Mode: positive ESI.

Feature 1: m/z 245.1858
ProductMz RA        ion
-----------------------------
71.0858   54
81.0700   343
84.0808   999       C5H10N+ loss of C7H15NO3
84.9597   63
99.0803   60        C6H11O+ loss of C6H14N2O2
101.1072  28
102.9704  12
112.0759  17        C6H10NO+ loss of C6H15NO2
116.1068  11
129.1021  980       C6H13N2O+ loss of C6H12O2
130.0862  563       C6H12NO2+ loss of C6H13NO
147.1127  415       C6H15N2O2+ loss of C6H10O
182.1538  104       C11H20NO+ loss of CH5NO2
209.1647  44
217.0642  24
227.1752  56
228.1596  35
235.0755  10
245.1858  477       C12H25N2O3+ (precursor)
Interpretation: [M+H]+ of C12H24N2O3; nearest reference O=C(CCCCC)NC(CCCCN)C(=O)O, or a close isomer. tR 1.4 min.

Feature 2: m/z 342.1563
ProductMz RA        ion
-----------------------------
53.9898   44
110.0711  455       C5H8N3+
121.1215  58
156.0768  999       C6H10N3O2+ loss of C11H10N2O
159.0911  287       C10H11N2+ loss of C7H9N3O3
170.0603  287       C11H8NO+ loss of C6H12N4O2
324.1441  100
325.1305  241       C17H17N4O3+ loss of NH3
342.1568  145       C17H20N5O3+ (precursor)
Interpretation: The ion is C17H20N5O3+. Estimated probability 0.99. tR 1.4 min.

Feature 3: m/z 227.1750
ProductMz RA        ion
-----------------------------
71.0856   75        C5H11+ loss of C7H12N2O2
81.0700   80        C6H9+ loss of C6H14N2O2
84.0809   185       C5H10N+ loss of C7H13NO2
86.0966   467       C5H12N+ loss of C7H11NO2
90.9766   212
105.0698  312       C8H9+ loss of C4H14N2O2
129.1020  999       C6H13N2O+ loss of C6H10O
139.0869  94        C7H11N2O+ loss of C5H12O
143.1846  75
157.0961  73        C7H13N2O2+ loss of C5H10
227.1754  599       C12H23N2O2+ (precursor)
Interpretation: The ion is C12H23N2O2+. Estimated probability 1.00. tR 1.5 min.
Candidates, with the chance of each: 6-amino-2-(hexanoylamino)hexanoic acid, CCCCCC(=O)NC(CCCCN)C(=O)O as [M+H-H2O]+ (20%); CCCCCC(=O)NC1CCCCNC1=O as [M+H]+ (in silico) (7%); not listed (73%)

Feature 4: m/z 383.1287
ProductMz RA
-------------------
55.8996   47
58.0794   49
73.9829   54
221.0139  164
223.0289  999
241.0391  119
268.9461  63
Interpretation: No annotation. tR 1.6 min.

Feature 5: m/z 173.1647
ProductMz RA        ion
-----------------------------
55.0548   20
60.0812   65        C3H10N+ loss of C6H11NO
62.8870   18
69.0701   41        C5H9+ loss of C4H12N2O
72.0810   411       C4H10N+ loss of C5H11NO
74.0966   95        C4H12N+ loss of C5H9NO
76.9713   20
86.0965   999       C5H12N+ loss of C4H9NO
95.0601   28
99.9704   18
122.0193  34
129.0880  18
150.0144  26
173.1649  95        C9H21N2O+ (precursor)
Interpretation: Likely formula C9H20N2O ([M+H]+, ion C9H21N2O+). Estimated probability 0.91. tR 1.7 min.

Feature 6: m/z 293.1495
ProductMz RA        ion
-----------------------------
70.0654   88        C4H8N+
84.0807   55        C5H10N+
86.0965   75        C5H12N+
144.0806  999       C10H10N+ loss of C5H11NO4
185.1072  262       C12H13N2+ loss of C3H8O4
237.2634  67
246.1129  122       C14H16NO3+ loss of CH5NO
258.1116  91        C15H16NO3+ loss of H2O + NH3
275.1394  146       C15H19N2O3+ loss of H2O
293.1500  104       C15H21N2O4+ (precursor)
Interpretation: Likely formula C15H20N2O4 ([M+H]+, ion C15H21N2O4+). Estimated probability 0.72. tR 1.9 min.

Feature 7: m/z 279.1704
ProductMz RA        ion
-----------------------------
66.0522   14
67.0546   33        C5H7+
81.0699   59        C6H9+ loss of C9H14N2O3
84.0808   988       C5H10N+ loss of C10H13NO3
91.0542   21        C7H7+ loss of C8H16N2O3
95.0855   41
101.1071  36        C5H13N2+ loss of C10H10O3
105.0699  351       C8H9+ loss of C7H14N2O3
109.1006  14
112.0752  20        C6H10NO+ loss of C9H13NO2
129.1021  999       C6H13N2O+ loss of C9H10O2
130.0862  438       C6H12NO2+ loss of C9H11NO
133.0648  17
147.1128  246       C6H15N2O2+ loss of C9H8O
149.0231  54
150.1281  14
152.1884  13
216.1394  66
243.1497  40        C15H19N2O+ loss of 2 H2O
261.1609  78
262.1433  14        C15H20NO3+ loss of NH3
275.2225  15
279.1703  549       C15H23N2O3+ (precursor)
Interpretation: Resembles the [M+H]+ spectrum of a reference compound (NCCCCC(NC(=O)Cc1ccccc1)C(=O)O, m/z 265.1547); the precursor differs by +CH2. 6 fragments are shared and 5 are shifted. Likely C15H22N2O3, observed as [M+H]+. Suggests one more CH2 (methylated form or homolog). tR 1.9 min.

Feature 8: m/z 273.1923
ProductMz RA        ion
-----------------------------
55.0713   27
56.9494   31
60.0561   75
61.0928   30
70.0654   149
72.0810   63
81.0699   71
86.0961   42        C5H12N+ loss of C7H13N3O3
112.0870  72        C5H10N3+ loss of C7H15NO3
115.0867  99        C5H11N2O+ loss of C7H14N2O2
116.0705  144       C5H10NO2+ loss of C7H15N3O
158.0925  407       C6H12N3O2+ loss of C6H13NO
175.1190  285       C6H15N4O2+ loss of C6H10O
175.1444  44
213.1591  74        C11H21N2O2+ loss of CH4N2O
214.1436  162       C11H20NO3+ loss of CH5N3
256.1657  192       C12H22N3O3+ loss of NH3
273.1919  999       C12H25N4O3+ (precursor)
Interpretation: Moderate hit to Arg-C6:0, CCCCCC(=O)NC(CCCNC(=N)N)C(=O)O; C12H24N4O3 as [M+H]+. The formula is firmer than the structure. tR 1.9 min.

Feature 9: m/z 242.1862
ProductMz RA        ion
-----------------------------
84.0808   247       C5H10N+ loss of C7H14N2O2
86.0965   170       C5H12N+ loss of C7H12N2O2
129.1022  999       C6H13N2O+ loss of C6H11NO
204.1575  50
242.1856  197       C12H24N3O2+ (precursor)
Interpretation: The ion is C12H24N3O2+. Class: Carboxylic acids and derivatives. Estimated probability 0.98. tR 2.0 min.
Candidates, with the chance of each: isoleucyl-lysine, CCC(C)C(N)C(=O)NC(CCCCN)C(=O)O as [M+H-H2O]+ (6%); 3-(4-aminobutyl)-6-(2-methylpropyl)piperazine-2,5-dione, CC(C)CC1NC(=O)C(CCCCN)NC1=O as [M+H]+ (6%); not listed (88%)

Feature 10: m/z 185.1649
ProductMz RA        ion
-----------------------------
70.0654   999       C4H8N+ loss of C6H13NO
86.0964   91        C5H12N+ loss of C5H9NO
102.0670  27
185.1649  301       C10H21N2O+ (precursor)
Interpretation: The ion is C10H21N2O+. Estimated probability 0.97. tR 2.0 min.

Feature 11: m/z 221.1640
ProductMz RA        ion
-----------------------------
58.9167   46
72.0811   470       C4H10N+ loss of C9H11NO
90.9763   112
102.0913  98        C5H12NO+ loss of C8H9N
105.0700  273       C8H9+ loss of C5H12N2O
133.0646  239       C9H9O+ loss of C4H12N2
204.1382  999       C13H18NO+ loss of NH3
221.1643  368       C13H21N2O+ (precursor)
Interpretation: Likely formula C13H20N2O ([M+H]+, ion C13H21N2O+). Estimated probability 0.99. tR 2.1 min.

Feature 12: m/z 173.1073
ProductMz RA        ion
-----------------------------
53.9750   29
58.0656   962       C3H8N+ loss of C8H5N
70.0655   38
71.0860   51
72.0809   191
74.0968   44
81.0333   34
84.0810   43        C5H10N+ loss of C6H3N
86.0966   91
88.1121   586
122.0188  62
144.0807  999       C10H10N+ loss of CH3N
150.0140  102
173.1071  194       C11H13N2+ (precursor)
Interpretation: The ion is C11H13N2+. Estimated probability 0.93. tR 2.2 min.

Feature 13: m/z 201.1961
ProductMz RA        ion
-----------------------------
59.0676   18
70.0655   30
71.0861   25        C5H11+ loss of C6H14N2O
74.0435   19
81.0701   179       C6H9+ loss of C5H16N2O
86.0965   999       C5H12N+ loss of C6H13NO
99.0806   51        C6H11O+ loss of C5H14N2
102.0680  22
103.1229  109       C5H15N2+ loss of C6H10O
108.9304  23
116.1075  22        C6H14NO+ loss of C5H11N
128.1067  44        C7H14NO+ loss of C4H11N
140.0298  23
155.9742  23
156.1747  91
159.0920  44
173.1287  27
177.9554  24
184.1695  368       C11H22NO+ loss of NH3
201.1960  619       C11H25N2O+ (precursor)
Interpretation: C11H24N2O, [M+H]+, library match (level 2). SMILES CCCCCC(=O)NCCCCCN. tR 2.2 min.

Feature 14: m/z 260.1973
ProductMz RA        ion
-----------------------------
65.0953   16
67.0546   20        C5H7+ loss of C7H19N3O3
69.8949   21
70.0653   30
84.0809   999       C5H10N+ loss of C7H16N2O3
86.0965   85        C5H12N+ loss of C7H14N2O3
101.1075  34        C5H13N2+ loss of C7H13NO3
102.9864  17
105.0696  25
129.1023  221       C6H13N2O+ loss of C6H13NO2
147.1128  157       C6H15N2O2+ loss of C6H11NO
147.8842  22
197.1642  24        C11H21N2O+ loss of CH5NO2
243.1707  106       C12H23N2O3+ loss of NH3
260.1950  210       C12H26N3O3+ (precursor)
Interpretation: Neutral formula C12H25N3O3 ([M+H]+); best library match H-Lys-Leu-OH, SMILES CC(C)CC(NC(=O)C(N)CCCCN)C(=O)O. Stereochemistry is not determined. tR 2.3 min.

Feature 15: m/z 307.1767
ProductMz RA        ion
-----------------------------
60.0559   58
60.9299   14
70.0654   261       C4H8N+
71.0494   23        C4H7O+
72.0810   56        C4H10N+
84.0807   40        C5H10N+
86.0963   57        C5H12N+
97.0756   20        C5H9N2+
105.0698  174       C8H9+
112.0867  143       C5H10N3+ loss of C10H13NO3
113.0710  79        C5H9N2O+ loss of C10H14N2O2
114.1022  36        C5H12N3+ loss of C10H11NO3
115.0865  163       C5H11N2O+ loss of C10H12N2O2
116.0705  170       C5H10NO2+ loss of C10H13N3O
130.0972  49        C5H12N3O+ loss of C10H11NO2
133.0643  28        C9H9O+ loss of C6H14N4O2
144.0813  19        C10H10N+ loss of C5H13N3O3
145.8410  16
150.0905  41        C9H12NO+ loss of C6H11N3O2
158.0923  421       C6H12N3O2+ loss of C9H11NO
175.1188  235       C6H15N4O2+ loss of C9H8O
204.1379  29        C13H18NO+ loss of C2H5N3O2
229.1341  16
247.1435  100       C14H19N2O2+ loss of CH4N2O
248.1279  262       C14H18NO3+ loss of CH5N3
290.1499  211       C15H20N3O3+ loss of NH3
307.1758  999       C15H23N4O3+ (precursor)
Interpretation: Likely formula C15H22N4O3 ([M+H]+, ion C15H23N4O3+). Class: Carboxylic acids and derivatives. Estimated probability 0.98. tR 2.3 min.

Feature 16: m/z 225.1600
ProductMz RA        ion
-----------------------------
70.0657   41        C4H8N+ loss of C8H13NO2
80.0735   43
84.0806   62        C5H10N+ loss of C7H11NO2
89.9864   44
109.0759  41        C6H9N2+ loss of C6H12O2
148.9935  38
151.0867  141       C8H11N2O+ loss of C4H10O
165.1389  182       C10H17N2+ loss of C2H4O2
169.0972  70        C8H13N2O2+ loss of C4H8
179.1538  83        C11H19N2+ loss of CH2O2
207.1488  273       C12H19N2O+ loss of H2O
225.1596  999       C12H21N2O2+ (precursor)
Interpretation: Likely formula C12H20N2O2 ([M+H]+, ion C12H21N2O2+). Estimated probability 0.91. tR 2.3 min.

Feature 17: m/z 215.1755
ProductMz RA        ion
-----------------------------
50.9278   12
69.0701   15        C5H9+ loss of C6H14N2O2
70.0655   77        C4H8N+ loss of C7H15NO2
71.0494   39        C4H7O+ loss of C7H16N2O
72.0446   39        C3H6NO+ loss of C8H17NO
84.0809   25        C5H10N+ loss of C6H13NO2
84.9597   95
86.0965   453       C5H12N+ loss of C6H11NO2
102.9702  23
128.1069  526       C7H14NO+ loss of C4H9NO
138.8512  15
145.1334  999       C7H17N2O+ loss of C4H6O
156.1383  146       C9H18NO+ loss of C2H5NO
158.9277  27
173.1651  117       C9H21N2O+ loss of C2H2O
176.9377  100
194.9491  22
204.9331  45
215.1754  245       C11H23N2O2+ (precursor)
Interpretation: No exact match. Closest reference: a known compound, CCC(=O)NCCCCCNC(C)=O ([M+H]+ 201.1598), shifted by +14.0157 (+CH2). (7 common, 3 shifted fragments) Likely C11H22N2O2, observed as [M+H]+. Probably one more CH2 (methylated form or homolog); the site is not known. The scaffold is a hypothesis. tR 2.3 min.

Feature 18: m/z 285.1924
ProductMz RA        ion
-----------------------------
70.0655   80        C4H8N+
72.0809   160       C4H10N+
84.0809   999       C5H10N+
86.0964   105       C5H12N+ loss of C8H13N3O3
86.9584   38
103.8638  43
110.0717  39
129.1022  462       C6H13N2O+ loss of C7H12N2O2
137.9236  39
141.1027  64        C7H13N2O+ loss of C6H12N2O2
143.8401  49
166.0978  91        C8H12N3O+ loss of C5H13NO2
168.1129  117       C8H14N3O+ loss of C5H11NO2
169.0968  110       C8H13N2O2+ loss of C5H12N2O
183.1489  161       C10H19N2O+ loss of C3H6N2O2
186.1241  101       C8H16N3O2+ loss of C5H9NO
204.8015  43
206.7813  51
222.1602  81        C12H20N3O+ loss of CH5NO2
250.1553  74        C13H20N3O2+ loss of H2O + NH3
257.1966  87        C12H25N4O2+ loss of CO
267.1814  189       C13H23N4O2+ loss of H2O
268.1663  48        C13H22N3O3+ loss of NH3
285.1904  244       C13H25N4O3+ (precursor)
Interpretation: Likely formula C13H24N4O3 ([M+H]+, ion C13H25N4O3+). Estimated probability 0.77. tR 2.3 min.

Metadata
Source given for the study: environmental samples
Instrument: Q Exactive
Method: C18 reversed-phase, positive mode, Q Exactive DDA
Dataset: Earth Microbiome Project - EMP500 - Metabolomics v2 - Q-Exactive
